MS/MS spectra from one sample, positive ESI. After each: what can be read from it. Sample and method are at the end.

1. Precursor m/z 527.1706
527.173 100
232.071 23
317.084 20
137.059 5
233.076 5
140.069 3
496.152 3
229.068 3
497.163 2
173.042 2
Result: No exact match. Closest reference: 3-[4-(beta-D-Glucopyranosyloxy)-3,5-dimethoxyphenyl]-2-propen-1-yl beta-D-glucopyranoside, COc1cc(C=CCOC2OC(CO)C(O)C(O)C2O)cc(OC)c1OC1OC(CO)C(O)C(O)C1O ([M+Na]+ 557.1841), shifted by -30.0106 (-CH2O). Formula C22H32O13, [M+Na]+. The scaffold is a hypothesis. tR 1.8 min.

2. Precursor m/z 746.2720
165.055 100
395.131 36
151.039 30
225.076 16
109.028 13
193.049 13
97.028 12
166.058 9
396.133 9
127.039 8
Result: Likely formula C29H44O21 ([M+NH4]+, ion C29H48NO21+). Likely class: Prenol lipids. tR 1.8 min.

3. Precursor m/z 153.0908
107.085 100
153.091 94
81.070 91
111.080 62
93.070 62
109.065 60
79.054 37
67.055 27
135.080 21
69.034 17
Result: Assigned ions: 111.080 C7H11O+, 109.065 C7H9O+, 107.085 C8H11+, 93.070 C7H9+, 81.070 C6H9+, 79.054 C6H7+. The ion is C9H13O2+. tR 1.8 min.

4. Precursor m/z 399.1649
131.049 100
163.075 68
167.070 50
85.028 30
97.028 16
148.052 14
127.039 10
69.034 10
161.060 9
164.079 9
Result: The ion is C19H27O9+. tR 1.9 min.

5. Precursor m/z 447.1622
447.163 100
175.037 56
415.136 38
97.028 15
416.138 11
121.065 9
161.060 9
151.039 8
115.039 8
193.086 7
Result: Likely formula C21H28O9 ([M+Na]+, ion C21H28NaO9+). tR 1.9 min.
Chance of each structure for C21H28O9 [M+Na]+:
- COc1cc(C(OC)C(CO)Oc2ccc(C(O)C(O)CO)cc2OC)ccc1O 10%
- something else 90%

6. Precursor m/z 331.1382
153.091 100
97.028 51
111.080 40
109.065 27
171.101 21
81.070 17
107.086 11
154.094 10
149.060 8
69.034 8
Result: Likely formula C15H22O8 ([M+H]+, ion C15H23O8+). tR 1.9 min.

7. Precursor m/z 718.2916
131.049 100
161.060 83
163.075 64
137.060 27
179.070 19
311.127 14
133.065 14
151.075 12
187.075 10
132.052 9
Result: Likely formula C32H44O17 ([M+NH4]+, ion C32H48NO17+). tR 1.9 min.
Chance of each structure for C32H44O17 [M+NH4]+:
- COc1cc(C=CCOC2OC(CO)C(O)C(O)C2O)ccc1OC(CO)C(O)c1ccc(OC2OC(CO)C(O)C(O)C2O)c(OC)c1 14%
- COc1cc(C=CCO)ccc1OC(CO)C(OC1OC(CO)C(O)C(O)C1O)c1ccc(OC2OC(CO)C(O)C(O)C2O)c(OC)c1 (in silico) 3%
- something else 83%

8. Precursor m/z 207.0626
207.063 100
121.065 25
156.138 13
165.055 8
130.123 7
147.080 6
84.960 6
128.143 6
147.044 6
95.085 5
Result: Likely formula C9H12O4 ([M+Na]+, ion C9H12NaO4+). tR 1.9 min.

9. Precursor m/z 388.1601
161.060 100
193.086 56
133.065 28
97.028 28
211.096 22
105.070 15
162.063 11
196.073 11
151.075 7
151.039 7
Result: Fragments: 193.086 C11H13O3+, 161.060 C10H9O2+, 133.065 C9H9O+. Likely formula C17H22O9 ([M+NH4]+, ion C17H26NO9+). tR 1.9 min.
Chance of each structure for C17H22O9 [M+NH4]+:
- COc1cc(C=CCO)cc(OC)c1OC1OC(CO)C(=O)C(O)C1O (in silico) 5%
- COc1cc(C=CCO)cc(OC)c1OC1OC(C(=O)O)CC(O)C1O (in silico) 5%
- something else 90%

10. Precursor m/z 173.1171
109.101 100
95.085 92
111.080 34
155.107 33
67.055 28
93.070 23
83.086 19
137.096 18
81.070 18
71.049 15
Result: Fragment formulas: 111.080 C7H11O+, 109.101 C8H13+, 95.085 C7H11+. Likely formula C9H16O3 ([M+H]+, ion C9H17O3+). tR 1.9 min.

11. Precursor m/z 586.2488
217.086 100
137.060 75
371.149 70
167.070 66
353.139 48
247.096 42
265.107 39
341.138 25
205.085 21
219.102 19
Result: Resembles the [M+NH4]+ spectrum of Olivil 4'-O-glucoside (COc1cc(C2OCC(O)(Cc3ccc(OC4OC(CO)C(O)C(O)C4O)c(OC)c3)C2CO)ccc1O, m/z 556.2389); the precursor differs by +CH2O. Ion C27H40NO13+, neutral C27H36O13. Treat the relationship as a lead only. tR 1.9 min.

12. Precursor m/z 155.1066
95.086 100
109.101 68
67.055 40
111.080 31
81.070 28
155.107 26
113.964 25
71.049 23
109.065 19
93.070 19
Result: The ion is C9H15O2+. May be an in-source fragment of scan 10. tR 1.9 min.

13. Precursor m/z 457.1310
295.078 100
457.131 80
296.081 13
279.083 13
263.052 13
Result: Main product ions: 295.078 C12H16NaO7+, 279.083 C12H16NaO6+. Likely formula C18H26O12 ([M+Na]+, ion C18H26NaO12+). Likely class: Prenol lipids. tR 2.0 min.
Chance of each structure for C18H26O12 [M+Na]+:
- COC(=O)CC1C(C(=O)OC)=COC(OC2OC(CO)C(O)C(O)C2O)C1=CCO 40%
- something else 60%

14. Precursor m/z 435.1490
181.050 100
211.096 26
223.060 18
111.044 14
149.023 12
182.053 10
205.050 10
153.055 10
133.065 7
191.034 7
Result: Main product ions: 211.096 C11H15O4+, 181.050 C9H9O4+. Likely formula C18H26O12 ([M+H]+, ion C18H27O12+). tR 2.0 min.
Chance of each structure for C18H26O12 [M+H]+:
- COC(=O)CC1C(C(=O)OC)=COC(OC2OC(CO)C(O)C(O)C2O)C1=CCO 24%
- something else 76%

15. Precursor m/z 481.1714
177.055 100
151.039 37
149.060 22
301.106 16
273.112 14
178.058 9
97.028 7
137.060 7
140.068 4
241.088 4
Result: Likely formula C23H28O11 ([M+H]+, ion C23H29O11+). tR 2.0 min.

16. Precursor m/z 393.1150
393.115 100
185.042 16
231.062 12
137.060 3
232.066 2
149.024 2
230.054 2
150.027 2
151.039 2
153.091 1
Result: Fragments: 231.062 C11H12NaO4+, 185.042 C6H10NaO5+, 153.091 C9H13O2+, 151.039 C8H7O3+, 149.024 C8H5O3+. Likely formula C17H22O9 ([M+Na]+, ion C17H22NaO9+). Likely class: Organooxygen compounds. tR 2.1 min.

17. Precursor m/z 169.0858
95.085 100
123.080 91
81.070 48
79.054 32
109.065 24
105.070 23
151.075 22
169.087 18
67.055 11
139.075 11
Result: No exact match. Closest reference: Terrein, CCCC1CC(=O)C(=O)C1=O ([M+H]+ 155.0703), shifted by +14.0157 (+CH2). Likely C9H12O3, observed as [M+H]+. Probably one more CH2 (methylated form or homolog); the site is not known. The link is tentative. tR 2.1 min.

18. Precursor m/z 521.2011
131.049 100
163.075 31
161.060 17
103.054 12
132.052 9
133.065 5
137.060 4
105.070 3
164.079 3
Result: The ion is C26H33O11+. tR 2.1 min.

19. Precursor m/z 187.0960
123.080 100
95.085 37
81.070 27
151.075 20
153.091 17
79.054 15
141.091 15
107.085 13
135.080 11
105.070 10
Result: The ion is C9H15O4+. tR 2.1 min.

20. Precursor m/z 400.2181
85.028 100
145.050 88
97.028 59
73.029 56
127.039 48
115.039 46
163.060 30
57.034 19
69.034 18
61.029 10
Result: Likely formula C16H30O10 ([M+NH4]+, ion C16H34NO10+). Likely class: Fatty Acyls. tR 2.1 min.
Chance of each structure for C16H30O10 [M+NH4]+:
- CC(C)CCOC1OC(COC2OCC(O)C(O)C2O)C(O)C(O)C1O 10%
- CCCCCOC1OC(COC2OCC(O)C(O)C2O)C(O)C(O)C1O (in silico) 8%
- something else 82%

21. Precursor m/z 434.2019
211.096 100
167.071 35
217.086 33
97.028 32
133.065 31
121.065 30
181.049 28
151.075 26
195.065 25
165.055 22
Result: Fragments: 217.086 C13H13O3+, 211.096 C11H15O4+, 181.049 C9H9O4+, 167.071 C9H11O3+, 133.065 C9H9O+, 97.028 C5H5O2+. Ion formula probably C19H32NO10+. tR 2.1 min.

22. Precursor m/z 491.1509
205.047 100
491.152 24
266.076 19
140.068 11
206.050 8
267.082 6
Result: Likely formula C22H28O11 ([M+Na]+, ion C22H28NaO11+). tR 2.1 min.
Chance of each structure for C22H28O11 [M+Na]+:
- COc1cc(C(=O)C(CO)Oc2c(OC)cc(C(O)C(O)CO)cc2OC)cc(OC)c1O (in silico) 19%
- something else 81%

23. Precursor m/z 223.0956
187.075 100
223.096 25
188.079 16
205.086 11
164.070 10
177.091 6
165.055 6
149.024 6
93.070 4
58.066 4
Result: Likely formula C12H14O4 ([M+H]+, ion C12H15O4+). tR 2.2 min.

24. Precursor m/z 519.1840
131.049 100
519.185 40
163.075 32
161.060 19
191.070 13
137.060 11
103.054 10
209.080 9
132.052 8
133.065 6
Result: Peaks explained: 191.070 C11H11O3+, 163.075 C10H11O2+, 161.060 C10H9O2+, 131.049 C9H7O+. The ion is C26H31O11+. tR 2.2 min.

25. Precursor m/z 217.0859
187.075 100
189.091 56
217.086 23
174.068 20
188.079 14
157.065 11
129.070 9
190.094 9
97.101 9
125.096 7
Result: The ion is C13H13O3+. tR 2.2 min.

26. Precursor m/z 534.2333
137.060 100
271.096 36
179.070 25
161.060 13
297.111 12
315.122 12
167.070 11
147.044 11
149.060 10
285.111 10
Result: Likely formula C27H32O10 ([M+NH4]+, ion C27H36NO10+). Likely class: Dibenzylbutane lignans. tR 2.2 min.
Chance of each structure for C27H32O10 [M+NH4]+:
- COc1cc(C(O)C(CO)Oc2ccc(C(O)C(CO)c3ccc(O)c(OC)c3)cc2OC)ccc1O 44%
- COc1cc(C(O)C(CO)Oc2ccc(C(O)C(CO)Oc3ccccc3OC)cc2OC)ccc1O 6%
- something else 50%

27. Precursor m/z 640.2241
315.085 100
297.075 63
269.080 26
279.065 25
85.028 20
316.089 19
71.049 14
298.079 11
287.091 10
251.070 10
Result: Likely formula C29H34O15 ([M+NH4]+, ion C29H38NO15+). tR 2.2 min.

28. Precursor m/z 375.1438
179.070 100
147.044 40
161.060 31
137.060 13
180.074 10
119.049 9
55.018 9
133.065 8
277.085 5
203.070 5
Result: Likely formula C20H22O7 ([M+H]+, ion C20H23O7+). tR 2.2 min.
Chance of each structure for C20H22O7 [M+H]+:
- Erythro-Guaiacylglycerol-beta-coniferyl aldehyde ether, COc1cc(C(O)C(CO)Oc2ccc(C=CC=O)cc2OC)ccc1O 21%
- COc1cc(C(O)C(O)COc2ccc(C=CC=O)cc2OC)ccc1O 12%
- something else 67%

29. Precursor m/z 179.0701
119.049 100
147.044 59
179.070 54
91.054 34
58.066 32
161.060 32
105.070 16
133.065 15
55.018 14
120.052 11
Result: Fragments: 161.060 C10H9O2+, 147.044 C9H7O2+, 133.065 C9H9O+, 119.049 C8H7O+, 105.070 C8H9+, 91.054 C7H7+. The ion is C10H11O3+. tR 2.3 min.

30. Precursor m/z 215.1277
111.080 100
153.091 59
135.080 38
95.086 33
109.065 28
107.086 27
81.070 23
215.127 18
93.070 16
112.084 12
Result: The ion is C11H19O4+. Possibly formed in the source. tR 2.3 min.

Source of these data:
Sample origin: Mus musculus
Acquired on: Q Exactive
Preparation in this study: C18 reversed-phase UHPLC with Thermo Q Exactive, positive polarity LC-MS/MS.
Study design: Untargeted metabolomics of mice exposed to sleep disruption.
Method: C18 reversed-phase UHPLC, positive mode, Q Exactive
Strain: C57BL/6N
Treatment: sleep disruption (group not specified)
Title: ONR MouseStudy
